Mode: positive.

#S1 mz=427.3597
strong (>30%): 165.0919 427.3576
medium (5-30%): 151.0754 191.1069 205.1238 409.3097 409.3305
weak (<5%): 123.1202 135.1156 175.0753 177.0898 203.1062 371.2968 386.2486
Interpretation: Ion formula C29H47O2+; adduct and structure open. Likely class: Prenol lipids. Possibly formed in the source. Retention 3.3 min.
Assigned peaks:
151.0754: C9H11O2+
165.0919: C10H13O2+
175.0753: C11H11O2+
191.1069: C12H15O2+
203.1062: C13H15O2+
205.1238: C13H17O2+
371.2968: C25H39O2+ loss of C4H8
427.3576: C29H47O2+ (precursor)

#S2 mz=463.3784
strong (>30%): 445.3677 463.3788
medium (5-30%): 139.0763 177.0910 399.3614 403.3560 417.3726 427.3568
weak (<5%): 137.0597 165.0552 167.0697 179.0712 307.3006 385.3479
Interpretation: Likely formula C29H50O4 ([M+H]+, ion C29H51O4+). Retention 3.3 min.
Assigned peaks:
139.0763: C8H11O2+
165.0552: C9H9O3+
167.0697: C9H11O3+
177.0910: C11H13O2+
399.3614: C28H47O+ loss of CH2O2 + H2O
403.3560: C27H47O2+ loss of C2H4O2
417.3726: C28H49O2+ loss of CH2O2
427.3568: C29H47O2+ loss of 2 H2O
445.3677: C29H49O3+ loss of H2O
463.3788: C29H51O4+ (precursor)
Ranked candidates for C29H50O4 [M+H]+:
CC1=C(C)C(=O)C2(CCC(C)(O)CCCC(C)CCCC(C)CCCC(C)C)OC2(C)C1=O (0.12)
Alpha-Tocospiro A, CC(=O)C1(O)C(C)=C(C)C(=O)C12CCC(C)(CCCC(C)CCCC(C)CCCC(C)C)O2 (0.11)
CC1=C(CCC(C)(O)CCCC(C)CCCC(C)CCCC(C)C)C(=O)C2(C)OC2(C)C1=O (0.11)
CC(=O)C12OC(C)(CCCC(C)CCCC(C)CCCC(C)C)CCC1(O)C(=O)C(C)=C2C (0.05)
CC1=C2CCC(C)(CCCC(C)CCCC(C)CCCC(C)C)OC23OC3(C)C(C)(O)C1=O (0.03)
not listed (0.58)

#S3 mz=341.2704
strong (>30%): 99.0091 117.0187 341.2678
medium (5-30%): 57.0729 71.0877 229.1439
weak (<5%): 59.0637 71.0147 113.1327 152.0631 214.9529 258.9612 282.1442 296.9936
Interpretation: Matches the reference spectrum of 2-Butenedioic acid (2Z)-, dioctyl ester. Formula C20H36O4, ion [M+H]+, structure O(CCCCCCCC)C(=O)C=CC(=O)OCCCCCCCC. Compound class: Lipids and lipid-like molecules / Fatty Acyls. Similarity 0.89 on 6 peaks. Retention 3.4 min.
Assigned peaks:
113.1327: C8H17+ (*CCCCCCCC)
117.0187: C4H5O4+
229.1439: C12H21O4+ (*OC(=O)C=CC(=O)OCCCCCCCC)
341.2678: C20H37O4+ (precursor)

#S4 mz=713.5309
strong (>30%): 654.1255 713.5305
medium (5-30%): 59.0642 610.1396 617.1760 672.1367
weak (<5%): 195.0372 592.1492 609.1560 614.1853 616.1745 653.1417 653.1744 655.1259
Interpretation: Unassigned. Retention 3.5 min.

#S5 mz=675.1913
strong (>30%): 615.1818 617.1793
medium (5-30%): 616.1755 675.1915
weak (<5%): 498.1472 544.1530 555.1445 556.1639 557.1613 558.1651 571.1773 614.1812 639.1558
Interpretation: Unassigned. Retention 3.5 min.

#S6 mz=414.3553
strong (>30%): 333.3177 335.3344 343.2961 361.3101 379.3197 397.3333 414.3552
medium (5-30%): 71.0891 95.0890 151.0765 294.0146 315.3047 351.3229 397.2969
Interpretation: Likely formula C24H44O4 ([M+NH4]+, ion C24H48NO4+). Retention 3.6 min.
Assigned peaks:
151.0765: C9H11O2+
315.3047: C23H39+ loss of CH9NO4
333.3177: C23H41O+ loss of CH7NO3
361.3101: C24H41O2+ loss of 2 H2O + NH3
379.3197: C24H43O3+ loss of H2O + NH3
397.3333: C24H45O4+ loss of NH3
414.3552: C24H48NO4+ (precursor)

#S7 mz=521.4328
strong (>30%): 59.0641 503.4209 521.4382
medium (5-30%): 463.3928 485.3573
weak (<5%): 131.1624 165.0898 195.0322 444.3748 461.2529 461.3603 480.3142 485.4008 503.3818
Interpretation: No annotation. Retention 3.6 min.

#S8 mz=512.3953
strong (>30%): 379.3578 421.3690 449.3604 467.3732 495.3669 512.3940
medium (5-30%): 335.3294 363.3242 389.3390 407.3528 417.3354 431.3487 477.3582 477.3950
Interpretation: Likely formula C29H50O6 ([M+NH4]+, ion C29H54NO6+). Retention 3.8 min.
Assigned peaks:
335.3294: C23H43O+ loss of C6H11NO5
363.3242: C24H43O2+ loss of C5H11NO4
379.3578: C25H47O2+ loss of C4H7NO4
407.3528: C26H47O3+ loss of C3H7NO3
417.3354: C27H45O3+ loss of C2H9NO3
421.3690: C27H49O3+ loss of C2H5NO3
449.3604: C28H49O4+ loss of CH5NO2
467.3732: C28H51O5+ loss of CH3NO
477.3582: C29H49O5+ loss of H2O + NH3
495.3669: C29H51O6+ loss of NH3
512.3940: C29H54NO6+ (precursor)

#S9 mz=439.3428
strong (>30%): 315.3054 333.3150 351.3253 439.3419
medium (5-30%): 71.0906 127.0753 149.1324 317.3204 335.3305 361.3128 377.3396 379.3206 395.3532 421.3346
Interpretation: Ion formula C26H47O5+; adduct and structure open. Retention 3.9 min.
Assigned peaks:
127.0753: C7H11O2+
149.1324: C11H17+
315.3054: C23H39+ loss of C3H8O5
317.3204: C23H41+ loss of C3H6O5
333.3150: C23H41O+ loss of C3H6O4
335.3305: C23H43O+ loss of C3H4O4
351.3253: C23H43O2+ loss of C3H4O3
361.3128: C24H41O2+ loss of C2H6O3
377.3396: C25H45O2+ loss of CH2O3
379.3206: C24H43O3+ loss of C2H4O2
395.3532: C25H47O3+ loss of CO2
421.3346: C26H45O4+ loss of H2O
439.3419: C26H47O5+ (precursor)

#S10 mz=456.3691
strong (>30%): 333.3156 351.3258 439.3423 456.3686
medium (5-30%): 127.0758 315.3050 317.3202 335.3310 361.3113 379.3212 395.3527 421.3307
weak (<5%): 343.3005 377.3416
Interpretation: Likely formula C26H46O5 ([M+NH4]+, ion C26H50NO5+). Likely class: Fatty Acyls. Retention 3.9 min.
Assigned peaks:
127.0758: C7H11O2+
315.3050: C23H39+ loss of C3H11NO5
317.3202: C23H41+ loss of C3H9NO5
333.3156: C23H41O+ loss of C3H9NO4
335.3310: C23H43O+ loss of C3H7NO4
343.3005: C24H39O+ loss of C2H11NO4
351.3258: C23H43O2+ loss of C3H7NO3
361.3113: C24H41O2+ loss of C2H9NO3
379.3212: C24H43O3+ loss of C2H7NO2
395.3527: C25H47O3+ loss of CH3NO2
421.3307: C26H45O4+ loss of H2O + NH3
439.3423: C26H47O5+ loss of NH3
456.3686: C26H50NO5+ (precursor)
Ranked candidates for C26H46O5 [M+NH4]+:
CCCCCCCCCCCCCCCCCC=C1CC(CO)(COC(C)=O)OC1=O (0.46)
not listed (0.54)

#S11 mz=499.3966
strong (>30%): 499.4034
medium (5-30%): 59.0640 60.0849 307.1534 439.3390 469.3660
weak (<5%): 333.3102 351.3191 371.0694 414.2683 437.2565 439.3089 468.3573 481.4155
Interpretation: Unknown. Retention 3.9 min.

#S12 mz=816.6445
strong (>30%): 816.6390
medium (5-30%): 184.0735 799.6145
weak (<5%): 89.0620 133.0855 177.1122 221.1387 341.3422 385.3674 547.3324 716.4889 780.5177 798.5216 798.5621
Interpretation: Level 3: PC 38:1 | C46H90NO8P | [M+H]+. Sum composition; the individual chains are not resolved. Retention 3.9 min.
Assigned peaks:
184.0735: C5H15NO4P+
341.3422: C22H45O2+
385.3674: C24H49O3+
816.6390: C46H91NO8P+ (precursor)

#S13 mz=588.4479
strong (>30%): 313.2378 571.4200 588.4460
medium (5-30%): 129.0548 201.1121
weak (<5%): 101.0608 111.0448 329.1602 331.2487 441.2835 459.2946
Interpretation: Likely formula C32H58O8 ([M+NH4]+, ion C32H62NO8+). Retention 4.2 min.
Assigned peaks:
129.0548: C6H9O3+
201.1121: C10H17O4+
313.2378: C18H33O4+
571.4200: C32H59O8+ loss of NH3
588.4460: C32H62NO8+ (precursor)

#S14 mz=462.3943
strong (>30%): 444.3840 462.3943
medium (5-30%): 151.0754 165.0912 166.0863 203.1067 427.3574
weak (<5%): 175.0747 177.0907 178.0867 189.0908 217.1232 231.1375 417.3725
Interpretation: Best ion formula, uncertain: C29H52NO3+. Retention 4.2 min.
Assigned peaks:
151.0754: C9H11O2+
165.0912: C10H13O2+
166.0863: C9H12NO2+
203.1067: C13H15O2+
427.3574: C29H47O2+ loss of H2O + NH3
444.3840: C29H50NO2+ loss of H2O
462.3943: C29H52NO3+ (precursor)

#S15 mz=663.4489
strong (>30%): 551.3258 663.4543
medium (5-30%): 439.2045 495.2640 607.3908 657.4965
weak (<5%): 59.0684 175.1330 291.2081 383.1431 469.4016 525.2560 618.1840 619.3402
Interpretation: Tentative: Tris(2,4-di-tert-butylphenyl)phosphate (C42H63O4P, [M+H]+), CC(C)(C)c1ccc(OP(=O)(Oc2ccc(C(C)(C)C)cc2C(C)(C)C)Oc2ccc(C(C)(C)C)cc2C(C)(C)C)c(C(C)(C)C)c1, or a close isomer. (Organic phosphoric acids and derivatives). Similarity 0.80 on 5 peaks. Retention 4.3 min.
Assigned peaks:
383.1431: C22H24O4P+
439.2045: C26H32O4P+
495.2640: C30H40O4P+ loss of C12H24
551.3258: C34H48O4P+ loss of C8H16
607.3908: C38H56O4P+ loss of C4H8
663.4543: C42H64O4P+ (precursor)

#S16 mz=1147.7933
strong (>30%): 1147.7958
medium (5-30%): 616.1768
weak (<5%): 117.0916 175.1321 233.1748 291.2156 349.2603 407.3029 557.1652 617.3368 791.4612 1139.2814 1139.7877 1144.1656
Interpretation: Not annotated. Retention 4.3 min.

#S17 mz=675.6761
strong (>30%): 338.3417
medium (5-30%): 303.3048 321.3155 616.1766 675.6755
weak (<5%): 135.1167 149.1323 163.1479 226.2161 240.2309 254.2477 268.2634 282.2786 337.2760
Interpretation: Ion formula C44H87N2O2+; adduct and structure open. Retention 4.4 min.
Assigned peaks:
303.3048: C22H39+
321.3155: C22H41O+
338.3417: C22H44NO+
675.6755: C44H87N2O2+ (precursor)

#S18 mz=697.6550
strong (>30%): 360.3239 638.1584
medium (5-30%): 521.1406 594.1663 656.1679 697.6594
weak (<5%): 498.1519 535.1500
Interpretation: Ion formula C44H86N2NaO2+; adduct and structure open. Another ion of the same compound would help confirm this. Retention 4.5 min.
Assigned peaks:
360.3239: C22H43NNaO+
697.6594: C44H86N2NaO2+ (precursor)

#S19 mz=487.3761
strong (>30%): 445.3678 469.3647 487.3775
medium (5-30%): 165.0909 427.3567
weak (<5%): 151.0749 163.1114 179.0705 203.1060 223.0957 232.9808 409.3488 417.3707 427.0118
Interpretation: Ion formula C31H51O4+; adduct and structure open. Retention 4.5 min.
Assigned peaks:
151.0749: C9H11O2+
165.0909: C10H13O2+
427.3567: C29H47O2+ loss of C2H4O2
445.3678: C29H49O3+ loss of C2H2O
487.3775: C31H51O4+ (precursor)

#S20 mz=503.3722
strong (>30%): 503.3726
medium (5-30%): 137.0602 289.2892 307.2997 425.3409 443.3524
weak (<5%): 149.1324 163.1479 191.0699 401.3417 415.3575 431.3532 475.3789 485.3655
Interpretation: Ion formula C31H51O5+; adduct and structure open. Retention 4.5 min.
Assigned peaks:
137.0602: C8H9O2+
149.1324: C11H17+
163.1479: C12H19+
191.0699: C11H11O3+
289.2892: C21H37+
307.2997: C21H39O+ loss of C10H12O4
401.3417: C27H45O2+ loss of C4H6O3
415.3575: C28H47O2+ loss of C3H4O3
425.3409: C29H45O2+ loss of C2H6O3
431.3532: C28H47O3+ loss of C3H4O2
443.3524: C29H47O3+ loss of C2H4O2
475.3789: C30H51O4+ loss of CO
485.3655: C31H49O4+ loss of H2O
503.3726: C31H51O5+ (precursor)

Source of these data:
Organism: Homo sapiens
Material: white subcutaneous adipose tissue
Method: QTOF positive mode
Dataset: Metabolomics Workbench ST000662 - GNPS - Lipidomics of hormone-sensitive lipase variants
Tags: Metabolomics Workbench, ST000662, MS analysis
